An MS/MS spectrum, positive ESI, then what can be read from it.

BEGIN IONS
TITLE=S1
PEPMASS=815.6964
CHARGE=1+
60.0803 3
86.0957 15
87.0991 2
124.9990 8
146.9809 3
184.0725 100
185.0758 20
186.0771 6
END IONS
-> Lipid SM 42:1;O2 (C47H95N2O6P, [M+H]+); chains and positions are not fixed. (p = 0.94). RT = 16.5 min.
Peak formulas, by exact mass: 86.0957 C5H12N+; 124.9990 C2H6O4P+; 184.0725 C5H15NO4P+

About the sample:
Organism or sample type: Homo sapiens
Acquired on: Orbitrap Fusion Lumos
Method: C18 HSS T3, positive mode
Material: plasma (NIST SRM 1950)
Extract: cold ethanol protein precipitation
Dataset: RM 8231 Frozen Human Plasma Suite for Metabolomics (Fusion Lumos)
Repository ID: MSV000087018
